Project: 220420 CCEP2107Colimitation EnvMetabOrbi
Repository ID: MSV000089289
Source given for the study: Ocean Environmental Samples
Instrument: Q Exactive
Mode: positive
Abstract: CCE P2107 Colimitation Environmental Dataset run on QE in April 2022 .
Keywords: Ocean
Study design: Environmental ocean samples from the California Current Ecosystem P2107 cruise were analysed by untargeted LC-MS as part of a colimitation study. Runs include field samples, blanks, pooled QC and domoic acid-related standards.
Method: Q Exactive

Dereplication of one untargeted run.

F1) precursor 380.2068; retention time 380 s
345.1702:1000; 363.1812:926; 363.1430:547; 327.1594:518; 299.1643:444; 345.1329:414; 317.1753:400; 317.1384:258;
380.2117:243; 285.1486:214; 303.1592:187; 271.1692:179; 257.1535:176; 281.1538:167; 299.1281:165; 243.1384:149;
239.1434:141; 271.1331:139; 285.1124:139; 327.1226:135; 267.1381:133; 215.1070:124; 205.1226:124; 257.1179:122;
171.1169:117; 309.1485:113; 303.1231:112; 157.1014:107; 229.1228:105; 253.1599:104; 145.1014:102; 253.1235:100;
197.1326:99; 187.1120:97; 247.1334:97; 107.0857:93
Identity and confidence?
Likely formula C20H26O6 ([M+NH4]+, ion C20H30NO6+). Confidence 0.98.
Annotated peaks: 107.0857 C8H11+; 145.1014 C11H13+; 157.1014 C12H13+; 171.1169 C13H15+; 187.1120 C13H15O+; 197.1326 C15H17+; 205.1226 C13H17O2+; 215.1070 C14H15O2+; 229.1228 C15H17O2+; 239.1434 C17H19O+; 243.1384 C16H19O2+; 247.1334 C15H19O3+; 253.1235 C17H17O2+; 253.1599 C18H21O+; 257.1535 C17H21O2+; 267.1381 C18H19O2+; 271.1331 C17H19O3+; 271.1692 C18H23O2+; 281.1538 C19H21O2+; 285.1124 C17H17O4+; 285.1486 C18H21O3+; 299.1281 C18H19O4+; 299.1643 C19H23O3+; 303.1231 C17H19O5+; 303.1592 C18H23O4+; 309.1485 C20H21O3+; 317.1384 C18H21O5+; 317.1753 C19H25O4+; 327.1594 C20H23O4+; 345.1702 C20H25O5+; 363.1812 C20H27O6+

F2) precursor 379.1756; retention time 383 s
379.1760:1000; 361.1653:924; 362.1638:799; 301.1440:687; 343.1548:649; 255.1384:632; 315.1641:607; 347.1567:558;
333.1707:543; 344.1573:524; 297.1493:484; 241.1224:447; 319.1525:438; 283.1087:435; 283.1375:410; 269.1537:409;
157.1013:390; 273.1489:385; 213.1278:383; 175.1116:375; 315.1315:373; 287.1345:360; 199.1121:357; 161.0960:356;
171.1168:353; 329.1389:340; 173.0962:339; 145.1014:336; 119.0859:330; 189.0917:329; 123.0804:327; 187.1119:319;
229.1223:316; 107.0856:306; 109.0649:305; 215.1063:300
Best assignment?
Composition C20H27O7+; not identified further. Confidence 1.00.
Annotated peaks: 107.0856 C8H11+; 109.0649 C7H9O+; 119.0859 C9H11+; 123.0804 C8H11O+; 145.1014 C11H13+; 157.1013 C12H13+; 161.0960 C11H13O+; 171.1168 C13H15+; 173.0962 C12H13O+; 175.1116 C12H15O+; 187.1119 C13H15O+; 189.0917 C12H13O2+; 199.1121 C14H15O+; 213.1278 C15H17O+; 215.1063 C14H15O2+; 229.1223 C15H17O2+; 241.1224 C16H17O2+; 255.1384 C17H19O2+; 269.1537 C18H21O2+; 273.1489 C17H21O3+; 297.1493 C19H21O3+; 301.1440 C18H21O4+; 329.1389 C19H21O5+; 333.1707 C19H25O5+; 343.1548 C20H23O5+; 361.1653 C20H25O6+; 379.1760 precursor

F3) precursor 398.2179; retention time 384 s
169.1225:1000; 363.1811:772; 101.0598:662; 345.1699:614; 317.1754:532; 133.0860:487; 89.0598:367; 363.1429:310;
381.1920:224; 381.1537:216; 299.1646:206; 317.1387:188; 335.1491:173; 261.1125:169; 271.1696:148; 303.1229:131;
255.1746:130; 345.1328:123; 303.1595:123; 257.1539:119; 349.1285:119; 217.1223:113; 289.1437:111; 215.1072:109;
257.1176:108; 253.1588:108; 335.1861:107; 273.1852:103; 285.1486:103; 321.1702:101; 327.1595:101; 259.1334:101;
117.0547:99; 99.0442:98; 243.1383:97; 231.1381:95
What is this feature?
Likely formula C20H28O7 ([M+NH4]+, ion C20H32NO7+). Confidence 0.99.
Annotated peaks: 89.0598 C4H9O2+; 99.0442 C5H7O2+; 101.0598 C5H9O2+; 117.0547 C5H9O3+; 133.0860 C6H13O3+; 169.1225 C10H17O2+; 215.1072 C14H15O2+; 217.1223 C14H17O2+; 231.1381 C15H19O2+; 253.1588 C18H21O+; 255.1746 C18H23O+; 257.1539 C17H21O2+; 271.1696 C18H23O2+; 273.1852 C18H25O2+; 285.1486 C18H21O3+; 289.1437 C17H21O4+; 299.1646 C19H23O3+; 303.1229 C17H19O5+; 303.1595 C18H23O4+; 317.1387 C18H21O5+; 317.1754 C19H25O4+; 321.1702 C18H25O5+; 327.1595 C20H23O4+; 335.1491 C18H23O6+; 335.1861 C19H27O5+; 345.1699 C20H25O5+; 363.1811 C20H27O6+; 381.1920 C20H29O7+
